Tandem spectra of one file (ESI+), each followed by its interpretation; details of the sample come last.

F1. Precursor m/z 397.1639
55.055 : 114 <C4H7+>
57.034 : 78 <C3H5O+>
67.055 : 207 <C5H7+>
79.055 : 114 <C6H7+>
81.070 : 111 <C6H9+>
83.050 : 171 <C5H7O+>
91.055 : 119 <C7H7+>
93.070 : 165 <C7H9+>
95.086 : 116 <C7H11+>
105.070 : 61 <C8H9+>
107.086 : 114 <C8H11+>
111.081 : 121 <C7H11O+>
119.086 : 69 <C9H11+>
121.101 : 59 <C9H13+>
123.081 : 58 <C8H11O+>
149.132 : 58 <C11H17+>
159.044 : 512 <C10H7O2+>
177.127 : 68 <C12H17O+>
178.135 : 80
179.143 : 586 <C12H19O+>
191.034 : 101 <C10H7O4+>
201.091 : 123 <C13H13O2+ (loss of C10H12O4)>
203.034 : 74 <C11H7O4+ (loss of C12H18O2)>
231.028 : 999 <C12H7O5+ (loss of C11H18O)>
259.060 : 83 <C14H11O5+ (loss of C9H14O)>
273.075 : 459 <C15H13O5+ (loss of C8H12O)>
285.076 : 91 <C16H13O5+ (loss of C7H12O)>
397.168 : 78 <C23H25O6+ precursor>
-> Tentative composition C23H25O6+. Collision energy 27.5.

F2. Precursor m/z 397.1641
55.055 : 48 <C4H7+>
57.034 : 41 <C3H5O+>
67.055 : 139 <C5H7+>
79.055 : 97 <C6H7+>
81.070 : 113 <C6H9+>
83.050 : 40 <C5H7O+>
91.055 : 86 <C7H7+>
93.070 : 84 <C7H9+>
95.086 : 45 <C7H11+>
107.049 : 81 <C7H7O+>
107.086 : 59 <C8H11+>
109.065 : 38
109.101 : 47 <C8H13+>
111.081 : 53 <C7H11O+>
119.049 : 43 <C8H7O+>
119.086 : 38
159.044 : 487 <C10H7O2+>
167.070 : 77 <C9H11O3+>
177.127 : 50 <C12H17O+>
179.143 : 156 <C12H19O+>
187.075 : 42 <C12H11O2+>
191.034 : 95 <C10H7O4+>
201.091 : 114 <C13H13O2+ (loss of C10H12O4)>
203.034 : 83 <C11H7O4+ (loss of C12H18O2)>
231.029 : 999 <C12H7O5+ (loss of C11H18O)>
259.060 : 61 <C14H11O5+ (loss of C9H14O)>
273.076 : 587 <C15H13O5+ (loss of C8H12O)>
285.076 : 41 <C16H13O5+ (loss of C7H12O)>
-> Tentative composition C23H25O6+. Collision energy 27.5.

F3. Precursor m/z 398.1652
53.039 : 76 <C4H5+>
55.019 : 87 <C3H3O+>
57.034 : 82 <C3H5O+>
61.029 : 69 <C2H5O2+>
69.034 : 422 <C4H5O+>
71.050 : 52 <C4H7O+>
73.029 : 104 <C3H5O2+>
81.034 : 270 <C5H5O+>
83.049 : 59 <C5H7O+>
85.029 : 999 <C4H5O2+>
87.008 : 328 <C3H3O3+>
87.045 : 97 <C4H7O2+>
97.029 : 551 <C5H5O2+>
99.044 : 148 <C5H7O2+>
105.019 : 447 <C3H5O4+>
107.049 : 96 <C7H7O+>
109.029 : 275 <C6H5O2+>
115.039 : 140 <C5H7O3+>
127.039 : 651 <C6H7O3+>
131.049 : 56 <C9H7O+>
133.049 : 158 <C5H9O4+>
145.049 : 419 <C6H9O4+>
147.044 : 69 <C9H7O2+>
159.029 : 194 <C6H7O5+>
161.059 : 58 <C10H9O2+>
188.070 : 67 <C11H10NO2+>
206.081 : 85 <C11H12NO3+ (loss of C4H16O8)>
231.049 : 165
-> Likely formula C15H24O11 ([M+NH4]+, ion C15H28NO11+). Collision energy 27.5.

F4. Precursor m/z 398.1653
53.039 : 64 <C4H5+>
55.019 : 95 <C3H3O+>
57.034 : 110 <C3H5O+>
61.029 : 59 <C2H5O2+>
69.034 : 408 <C4H5O+>
69.071 : 83 <C5H9+>
71.050 : 59 <C4H7O+>
73.029 : 114 <C3H5O2+>
81.034 : 277 <C5H5O+>
85.029 : 999 <C4H5O2+>
87.008 : 351 <C3H3O3+>
87.045 : 103 <C4H7O2+>
97.029 : 588 <C5H5O2+>
99.044 : 154 <C5H7O2+>
105.019 : 489 <C3H5O4+>
107.049 : 74 <C7H7O+>
109.029 : 241 <C6H5O2+>
115.039 : 186 <C5H7O3+>
127.039 : 721 <C6H7O3+>
133.049 : 222 <C5H9O4+>
145.049 : 482 <C6H9O4+>
147.029 : 48 <C5H7O5+>
147.044 : 65 <C9H7O2+>
159.029 : 186 <C6H7O5+>
160.075 : 57 <C10H10NO+>
188.071 : 52 <C11H10NO2+>
206.081 : 67 <C11H12NO3+ (loss of C4H16O8)>
231.050 : 191
-> Likely formula C15H24O11 ([M+NH4]+, ion C15H28NO11+). Collision energy 27.5.

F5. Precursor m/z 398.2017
57.034 : 141 <C3H5O+>
69.034 : 534 <C4H5O+>
69.071 : 146 <C5H9+>
73.029 : 124 <C3H5O2+>
81.034 : 184 <C5H5O+>
83.050 : 107 <C5H7O+>
85.029 : 999 <C4H5O2+>
87.008 : 191 <C3H3O3+>
87.045 : 212 <C4H7O2+>
97.029 : 602 <C5H5O2+>
105.019 : 306 <C3H5O4+>
107.050 : 217 <C7H7O+>
109.029 : 189 <C6H5O2+>
111.044 : 108 <C6H7O2+>
115.039 : 385 <C5H7O3+>
127.039 : 534 <C6H7O3+>
131.049 : 197 <C9H7O+>
133.049 : 470 <C5H9O4+>
145.049 : 435 <C6H9O4+>
147.044 : 166 <C9H7O2+>
153.018 : 111 <C7H5O4+>
160.075 : 115 <C10H10NO+>
161.060 : 118 <C10H9O2+>
163.060 : 111 <C6H11O5+>
188.070 : 147 <C11H10NO2+>
206.081 : 164 <C11H12NO3+ (loss of C5H20O7)>
207.065 : 161 <C11H11O4+ (loss of C5H21NO6)>
231.050 : 111
-> Likely formula C16H28O10 ([M+NH4]+, ion C16H32NO10+). Collision energy 27.5.

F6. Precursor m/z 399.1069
68.998 : 40 <C3HO2+>
70.066 : 65
79.055 : 38
97.029 : 44 <C5H5O2+>
97.065 : 49 <C6H9O+>
153.018 : 999 <C7H5O4+>
161.060 : 48 <C10H9O2+>
181.065 : 37
199.075 : 61 <C13H11O2+>
217.049 : 38
227.070 : 40 <C14H11O3+ (loss of C7H8O5)>
229.086 : 53 <C14H13O3+ (loss of C7H6O5)>
255.065 : 121 <C15H11O4+ (loss of C6H8O4)>
273.075 : 187 <C15H13O5+ (loss of C6H6O3)>
285.039 : 43 <C15H9O6+ (loss of C6H10O2)>
301.035 : 47 <C15H9O7+ (loss of C6H10O)>
303.049 : 38
311.057 : 38
313.034 : 98 <C16H9O7+ (loss of C5H10O)>
327.049 : 65 <C17H11O7+ (loss of C4H8O)>
335.088 : 39
337.070 : 42 <C19H13O6+ (loss of C2H6O2)>
346.099 : 49
353.101 : 59 <C20H17O6+ (loss of CH2O2)>
355.081 : 191 <C19H15O7+ (loss of C2H4O)>
363.086 : 59 <C21H15O6+ (loss of 2 H2O)>
381.096 : 280 <C21H17O7+ (loss of H2O)>
399.107 : 565 <C21H19O8+ precursor>
-> Ion formula C21H19O8+; adduct and structure open. Collision energy 27.5.

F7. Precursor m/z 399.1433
79.018 : 48 <C5H3O+>
119.049 : 23
147.044 : 31 <C9H7O2+>
149.023 : 91 <C8H5O3+>
153.054 : 18
164.047 : 196 <C9H8O3+•>
165.018 : 48 <C8H5O4+>
183.029 : 26
191.033 : 20
205.049 : 23
213.054 : 25
229.050 : 22
240.041 : 18
254.057 : 28
255.064 : 30 <C15H11O4+ (loss of C7H12O3)>
259.059 : 19
268.037 : 25
281.043 : 20
282.052 : 72
283.060 : 126 <C16H11O5+ (loss of C6H12O2)>
310.047 : 49
311.055 : 113 <C17H11O6+ (loss of C5H12O)>
328.057 : 90 <C17H12O7+•>
329.065 : 46 <C17H13O7+ (loss of C5H10)>
341.065 : 43 <C18H13O7+ (loss of C4H10)>
343.081 : 739 <C18H15O7+ (loss of C4H8)>
344.084 : 47
399.143 : 999 <C22H23O7+ precursor>
-> Likely formula C22H22O7 ([M+H]+, ion C22H23O7+). Collision energy 27.5.

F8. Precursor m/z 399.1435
163.039 : 78 <C9H7O3+>
165.018 : 22
204.042 : 24
240.042 : 25
254.057 : 56
268.036 : 34
282.052 : 281 <C16H10O5+•>
283.056 : 21
310.047 : 57
327.050 : 27
328.057 : 83
343.081 : 999 <C18H15O7+ (loss of C4H8)>
344.084 : 51
399.144 : 69 <C22H23O7+ precursor>
-> Likely formula C22H22O7 ([M+H]+, ion C22H23O7+). Collision energy 27.5.

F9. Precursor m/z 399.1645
57.034 : 66 <C3H5O+>
61.029 : 34
69.034 : 85 <C4H5O+>
70.066 : 22
81.034 : 49 <C5H5O+>
85.029 : 259 <C4H5O2+>
97.029 : 152 <C5H5O2+>
99.044 : 24
103.055 : 495 <C8H7+>
109.029 : 46 <C6H5O2+>
127.039 : 84 <C6H7O3+>
131.049 : 999 <C9H7O+>
145.049 : 46 <C6H9O4+>
147.091 : 38
148.052 : 113 <C9H8O2+•>
161.060 : 48 <C10H9O2+>
163.075 : 474 <C10H11O2+>
193.097 : 107
201.091 : 22
210.124 : 28
294.181 : 30
355.198 : 21
-> Ion formula C19H27O9+; adduct and structure open. Collision energy 27.5.

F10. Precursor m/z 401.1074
55.019 : 52 <C3H3O+>
65.039 : 57 <C5H5+>
67.055 : 25
69.034 : 42 <C4H5O+>
70.066 : 26
85.029 : 51 <C4H5O2+>
86.097 : 31
95.013 : 54 <C5H3O2+>
97.029 : 70 <C5H5O2+>
107.050 : 29
110.037 : 22
111.044 : 20
123.008 : 185
123.044 : 22
133.065 : 25
141.018 : 225 <C6H5O4+>
149.060 : 21
155.070 : 27
161.059 : 36
167.070 : 42 <C9H11O3+>
171.065 : 34
177.054 : 26
181.049 : 999 <C9H9O4+>
209.080 : 57 <C11H13O4+ (loss of C6H8O7)>
249.075 : 27
277.071 : 67 <C14H13O6+ (loss of C3H8O5)>
305.065 : 258 <C15H13O7+ (loss of C2H8O4)>
323.077 : 21
-> Likely formula C17H20O11 ([M+H]+, ion C17H21O11+). Collision energy 27.5.

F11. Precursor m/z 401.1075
55.019 : 68 <C3H3O+>
65.039 : 34
67.055 : 20
85.029 : 34
95.013 : 34
97.029 : 40 <C5H5O2+>
107.049 : 26
123.008 : 28
139.039 : 36
141.018 : 27
155.070 : 21
167.070 : 45 <C9H11O3+>
171.065 : 34
177.054 : 50 <C10H9O3+>
181.049 : 999 <C9H9O4+>
182.052 : 22
207.065 : 35
209.081 : 73 <C11H13O4+ (loss of C6H8O7)>
253.070 : 22
305.065 : 26
-> Ion formula C17H21O11+; adduct and structure open. Collision energy 27.5.

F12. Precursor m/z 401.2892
53.039 : 40 <C4H5+>
55.019 : 93 <C3H3O+>
55.055 : 150 <C4H7+>
57.071 : 982 <C4H9+>
67.055 : 284 <C5H7+>
69.034 : 194 <C4H5O+>
69.071 : 219 <C5H9+>
71.050 : 100 <C4H7O+>
71.086 : 711 <C5H11+>
73.029 : 54 <C3H5O2+>
81.034 : 249 <C5H5O+>
81.070 : 393 <C6H9+>
83.086 : 256 <C6H11+>
85.029 : 81 <C4H5O2+>
85.102 : 422 <C6H13+>
95.086 : 601 <C7H11+>
97.029 : 999 <C5H5O2+>
97.101 : 149 <C7H13+>
99.044 : 452 <C5H7O2+>
109.029 : 302 <C6H5O2+>
109.101 : 319 <C8H13+>
123.117 : 174 <C9H15+>
127.039 : 642 <C6H7O3+>
137.132 : 75 <C10H17+>
145.049 : 66 <C6H9O4+>
221.226 : 40 <C16H29+ (loss of C6H12O6)>
239.237 : 876 <C16H31O+ (loss of C6H10O5)>
383.277 : 50
-> Ion formula C22H41O6+; adduct and structure open. Collision energy 27.5.

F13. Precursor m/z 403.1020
167.034 : 30
167.071 : 26
178.062 : 35
229.049 : 34
253.051 : 28
257.044 : 21
271.059 : 48 <C15H11O5+ (loss of C5H8O4)>
281.044 : 52 <C16H9O5+ (loss of C4H10O4)>
283.060 : 22
296.067 : 28
299.055 : 93 <C16H11O6+ (loss of C4H8O3)>
311.055 : 85 <C17H11O6+ (loss of C3H8O3)>
313.068 : 24
314.078 : 21
324.063 : 20
325.070 : 20
327.049 : 588 <C17H11O7+ (loss of C3H8O2)>
328.053 : 33
329.102 : 79 <C18H17O6+ (loss of C2H2O3)>
341.065 : 46 <C18H13O7+ (loss of C2H6O2)>
341.137 : 35
342.073 : 123 <C18H14O7+•>
355.044 : 50 <C18H11O8+ (loss of C2H8O)>
357.096 : 787 <C19H17O7+ (loss of CH2O2)>
358.100 : 65
385.091 : 999 <C20H17O8+ (loss of H2O)>
386.094 : 76
403.101 : 104 <C20H19O9+ precursor>
-> Ion formula C20H19O9+; adduct and structure open. Collision energy 27.5.

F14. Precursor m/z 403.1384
79.055 : 79 <C6H7+>
91.055 : 62 <C7H7+>
97.065 : 47 <C6H9O+>
107.049 : 66 <C7H7O+>
123.044 : 84 <C7H7O2+>
131.049 : 46 <C9H7O+>
145.065 : 78 <C10H9O+>
153.054 : 55 <C8H9O3+>
161.060 : 45 <C10H9O2+>
167.070 : 999 <C9H11O3+>
173.060 : 127 <C11H9O2+>
177.054 : 87 <C10H9O3+>
189.054 : 46 <C11H9O3+>
201.054 : 131 <C12H9O3+>
203.070 : 58 <C12H11O3+>
213.055 : 54 <C13H9O3+ (loss of C8H14O5)>
219.064 : 76
229.049 : 132 <C13H9O4+ (loss of C8H14O4)>
231.065 : 63 <C13H11O4+ (loss of C8H12O4)>
235.075 : 64 <C16H11O2+ (loss of C5H12O6)>
255.065 : 47 <C15H11O4+ (loss of C6H12O4)>
263.069 : 50
341.100 : 50
341.138 : 166 <C20H21O5+ (loss of CH2O3)>
355.117 : 158 <C20H19O6+ (loss of CH4O2)>
358.103 : 109 <C19H18O7+•>
373.127 : 110 <C20H21O7+ (loss of CH2O)>
385.164 : 67
-> Ion formula C21H23O8+; adduct and structure open. Collision energy 27.5.
Ranked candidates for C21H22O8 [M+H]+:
  COc1cc(C2Oc3c(OC)cc(C=CC(=O)O)cc3C2CO)cc(OC)c1O: 18%
  not listed: 82%

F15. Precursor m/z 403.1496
70.066 : 220 <C4H8N+>
72.081 : 166 <C4H10N+>
85.029 : 42 <C4H5O2+>
86.097 : 119 <C5H12N+>
179.085 : 120 <C14H11+>
183.080 : 67 <C13H11O+>
201.123 : 84 <C9H17N2O3+>
207.080 : 430 <C15H11O+ (loss of C5H12N2O6)>
211.075 : 57 <C14H11O2+ (loss of C6H12N2O5)>
217.066 : 43 <C16H9O+ (loss of C4H14N2O6)>
221.059 : 44 <C15H9O2+ (loss of C5H14N2O5)>
223.132 : 50 <C13H19O3+ (loss of C7H4N2O4)>
229.118 : 69 <C10H17N2O4+ (loss of C10H6O3)>
235.075 : 422 <C16H11O2+ (loss of C4H12N2O5)>
239.070 : 224 <C15H11O3+ (loss of C5H12N2O4)>
252.102 : 999 <C16H14NO2+ (loss of C4H9NO5)>
281.081 : 172 <C17H13O4+ (loss of C3H10N2O3)>
294.112 : 255 <C18H16NO3+ (loss of C2H7NO4)>
297.123 : 122 <C17H17N2O3+ (loss of C3H6O4)>
298.107 : 307 <C17H16NO4+ (loss of C3H7NO3)>
315.132 : 44
322.107 : 64 <C19H16NO4+ (loss of CH7NO3)>
339.134 : 39
340.118 : 489 <C19H18NO5+ (loss of CH5NO2)>
343.128 : 63 <C18H19N2O5+ (loss of C2H4O2)>
357.145 : 85 <C19H21N2O5+ (loss of CH2O2)>
385.137 : 52
403.153 : 131 <C20H23N2O7+ precursor>
-> Tentative composition C20H23N2O7+. Collision energy 27.5.
Ranked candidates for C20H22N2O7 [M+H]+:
  CC(=O)NC(Cc1ccc(O)c(-c2cc(CC(N)C(=O)O)ccc2O)c1)C(=O)O (in silico): 12%
  not listed: 88%

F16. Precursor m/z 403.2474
55.055 : 177 <C4H7+>
67.055 : 351 <C5H7+>
69.071 : 163 <C5H9+>
79.055 : 387 <C6H7+>
81.034 : 177 <C5H5O+>
81.070 : 341 <C6H9+>
91.055 : 450 <C7H7+>
93.070 : 346 <C7H9+>
95.086 : 292 <C7H11+>
105.070 : 445 <C8H9+>
107.086 : 204 <C8H11+>
109.029 : 162 <C6H5O2+>
117.070 : 353 <C9H9+>
119.086 : 272 <C9H11+>
129.070 : 281 <C10H9+>
131.086 : 439 <C10H11+>
133.101 : 206 <C10H13+>
143.085 : 284 <C11H11+>
145.101 : 293 <C11H13+>
155.085 : 150 <C12H11+>
157.101 : 201 <C12H13+>
159.117 : 250 <C12H15+>
171.117 : 189 <C13H15+>
173.132 : 194 <C13H17+>
343.226 : 193 <C22H31O3+ (loss of C2H4O2)>
367.227 : 252 <C24H31O3+ (loss of 2 H2O)>
385.237 : 404 <C24H33O4+ (loss of H2O)>
403.247 : 999 <C24H35O5+ precursor>
-> Ion formula C24H35O5+; adduct and structure open. Collision energy 27.5.

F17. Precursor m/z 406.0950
81.034 : 50 <C5H5O+>
107.049 : 46 <C7H7O+>
133.028 : 33
135.044 : 155 <C8H7O2+>
137.023 : 999 <C7H5O3+>
150.067 : 34
161.023 : 57 <C9H5O3+>
163.039 : 56 <C9H7O3+>
175.021 : 29
181.032 : 89 <C9H9O2S+>
207.011 : 39
214.062 : 43
218.003 : 56
229.032 : 57 <C13H9O2S+ (loss of C6H11NO5)>
233.026 : 151 <C12H9O3S+ (loss of C7H11NO4)>
245.026 : 84 <C13H9O3S+ (loss of C6H11NO4)>
247.043 : 33
253.053 : 58 <C12H13O4S+ (loss of C7H7NO3)>
257.026 : 31
260.013 : 40
270.079 : 188 <C12H16NO4S+ (loss of C7H4O3)>
275.037 : 162 <C14H11O4S+ (loss of C5H9NO3)>
317.048 : 340 <C16H13O5S+ (loss of C3H7NO2)>
343.063 : 65 <C18H15O5S+ (loss of CH5NO2)>
360.089 : 61 <C18H18NO5S+ (loss of CH2O2)>
371.058 : 36
389.069 : 127 <C19H17O7S+ (loss of NH3)>
406.095 : 96 <C19H20NO7S+ precursor>
-> Ion formula C19H20NO7S+; adduct and structure open. Collision energy 27.5.

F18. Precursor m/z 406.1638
56.050 : 93 <C3H6N+>
57.034 : 51 <C3H5O+>
58.996 : 114 <C2H3S+>
76.022 : 209 <C2H6NS+>
79.055 : 57 <C6H7+>
81.070 : 204 <C6H9+>
84.045 : 278 <C4H6NO+>
86.006 : 57 <C3H4NS+>
86.990 : 70 <C3H3OS+>
87.027 : 64 <C4H7S+>
98.097 : 133 <C6H12N+>
99.081 : 51 <C6H11O+>
102.055 : 54 <C4H8NO2+>
113.042 : 53 <C6H9S+>
116.017 : 217 <C4H6NOS+>
130.050 : 92 <C5H8NO3+>
131.085 : 59 <C10H11+>
144.011 : 89 <C5H6NO2S+>
156.084 : 209 <C8H14NS+>
156.102 : 123 <C8H14NO2+>
157.068 : 86 <C8H13OS+>
162.022 : 217 <C5H8NO3S+>
174.095 : 138 <C8H16NOS+>
179.048 : 99
209.117 : 74 <C12H17O3+ (loss of C4H11N3O4S)>
216.069 : 63 <C9H14NO3S+ (loss of C7H14N2O4)>
259.111 : 999 <C11H19N2O3S+ (loss of C5H9NO4)>
331.132 : 63 <C14H23N2O5S+ (loss of C2H5NO2)>
-> Likely formula C16H27N3O7S ([M+H]+, ion C16H28N3O7S+). Collision energy 27.5.
Ranked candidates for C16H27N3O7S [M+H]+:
  CCCC(CC=O)SCC(NC(=O)CCC(N)C(=O)O)C(=O)NCC(=O)O: 30%
  not listed: 70%

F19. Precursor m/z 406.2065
67.055 : 177 <C5H7+>
71.050 : 126 <C4H7O+>
76.022 : 184
79.055 : 190 <C6H7+>
81.071 : 216 <C6H9+>
84.045 : 266
85.029 : 213 <C4H5O2+>
85.065 : 741 <C5H9O+>
91.055 : 147 <C7H7+>
93.070 : 105 <C7H9+>
99.081 : 116 <C6H11O+>
105.070 : 122 <C8H9+>
107.086 : 133 <C8H11+>
111.044 : 104 <C6H7O2+>
116.017 : 265
119.086 : 118 <C9H11+>
121.101 : 163 <C9H13+>
131.086 : 526 <C10H11+>
145.101 : 211 <C11H13+>
149.096 : 450 <C10H13O+>
156.084 : 193
162.021 : 234
163.112 : 173 <C11H15O+>
167.107 : 268 <C10H15O2+>
191.106 : 465 <C12H15O2+>
209.117 : 637 <C12H17O3+ (loss of C6H15NO6)>
227.128 : 999 <C12H19O4+ (loss of C6H13NO5)>
259.111 : 924
-> Ion formula C18H32NO9+; adduct and structure open. Collision energy 27.5.

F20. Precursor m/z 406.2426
55.055 : 218 <C4H7+>
69.034 : 230 <C4H5O+>
69.071 : 204 <C5H9+>
70.066 : 676
81.034 : 208 <C5H5O+>
81.071 : 377 <C6H9+>
83.050 : 259 <C5H7O+>
85.029 : 425 <C4H5O2+>
93.070 : 302 <C7H9+>
95.050 : 211 <C6H7O+>
95.086 : 219 <C7H11+>
97.065 : 235 <C6H9O+>
105.070 : 329 <C8H9+>
107.086 : 351 <C8H11+>
109.065 : 436 <C7H9O+>
109.101 : 379 <C8H13+>
119.086 : 322 <C9H11+>
121.102 : 395 <C9H13+>
133.101 : 564 <C10H13+>
137.023 : 219 <C7H5O3+>
147.117 : 271 <C11H15+>
151.112 : 238 <C10H15O+>
167.070 : 269 <C9H11O3+>
173.133 : 339 <C13H17+>
175.148 : 420 <C13H19+>
191.142 : 420 <C13H19O+>
209.153 : 999 <C13H21O2+ (loss of C6H15NO6)>
388.233 : 203 <C19H34NO7+ (loss of H2O)>
-> Ion formula C19H36NO8+; adduct and structure open. Collision energy 27.5.

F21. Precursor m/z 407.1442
70.066 : 86 <C4H8N+>
95.050 : 78 <C6H7O+>
178.050 : 78 <C9H8NO3+>
188.034 : 81 <C10H6NO3+>
196.061 : 65 <C9H10NO4+>
227.082 : 117 <C13H11N2O2+ (loss of C6H12O6)>
237.102 : 108 <C15H13N2O+ (loss of C4H10O7)>
241.098 : 117 <C14H13N2O2+ (loss of C5H10O6)>
251.081 : 131
255.075 : 81
265.097 : 134 <C16H13N2O2+ (loss of C3H10O6)>
269.092 : 425 <C15H13N2O3+ (loss of C4H10O5)>
273.087 : 135 <C14H13N2O4+ (loss of C5H10O4)>
279.076 : 187 <C16H11N2O3+ (loss of C3H12O5)>
283.107 : 73 <C16H15N2O3+ (loss of C3H8O5)>
293.092 : 206 <C17H13N2O3+ (loss of C2H10O5)>
297.087 : 545 <C16H13N2O4+ (loss of C3H10O4)>
311.102 : 105 <C17H15N2O4+ (loss of C2H8O4)>
315.097 : 234 <C16H15N2O5+ (loss of C3H8O3)>
321.087 : 136 <C18H13N2O4+ (loss of CH10O4)>
325.117 : 79
333.107 : 229 <C16H17N2O6+ (loss of C3H6O2)>
339.097 : 404 <C18H15N2O5+ (loss of CH8O3)>
343.128 : 132 <C18H19N2O5+ (loss of CH2O2 + H2O)>
357.107 : 124 <C18H17N2O6+ (loss of CH6O2)>
371.123 : 205 <C19H19N2O6+ (loss of 2 H2O)>
389.134 : 999 <C19H21N2O7+ (loss of H2O)>
390.138 : 72
-> Likely formula C19H22N2O8 ([M+H]+, ion C19H23N2O8+). Collision energy 27.5.

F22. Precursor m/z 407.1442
70.066 : 86 <C4H8N+>
95.050 : 78 <C6H7O+>
178.050 : 78 <C9H8NO3+>
188.034 : 81 <C10H6NO3+>
196.061 : 65 <C9H10NO4+>
227.082 : 117 <C13H11N2O2+ (loss of C6H12O6)>
237.102 : 108 <C15H13N2O+ (loss of C4H10O7)>
241.098 : 117 <C14H13N2O2+ (loss of C5H10O6)>
251.081 : 131
255.075 : 81
265.097 : 134 <C16H13N2O2+ (loss of C3H10O6)>
269.092 : 425 <C15H13N2O3+ (loss of C4H10O5)>
273.087 : 135 <C14H13N2O4+ (loss of C5H10O4)>
279.076 : 187 <C16H11N2O3+ (loss of C3H12O5)>
283.107 : 73 <C16H15N2O3+ (loss of C3H8O5)>
293.092 : 206 <C17H13N2O3+ (loss of C2H10O5)>
297.087 : 545 <C16H13N2O4+ (loss of C3H10O4)>
311.102 : 105 <C17H15N2O4+ (loss of C2H8O4)>
315.097 : 234 <C16H15N2O5+ (loss of C3H8O3)>
321.087 : 136 <C18H13N2O4+ (loss of CH10O4)>
325.117 : 79
333.107 : 229 <C16H17N2O6+ (loss of C3H6O2)>
339.097 : 404 <C18H15N2O5+ (loss of CH8O3)>
343.128 : 132 <C18H19N2O5+ (loss of CH2O2 + H2O)>
357.107 : 124 <C18H17N2O6+ (loss of CH6O2)>
371.123 : 205 <C19H19N2O6+ (loss of 2 H2O)>
389.134 : 999 <C19H21N2O7+ (loss of H2O)>
390.138 : 72
-> Likely formula C19H22N2O8 ([M+H]+, ion C19H23N2O8+). Collision energy 27.5.
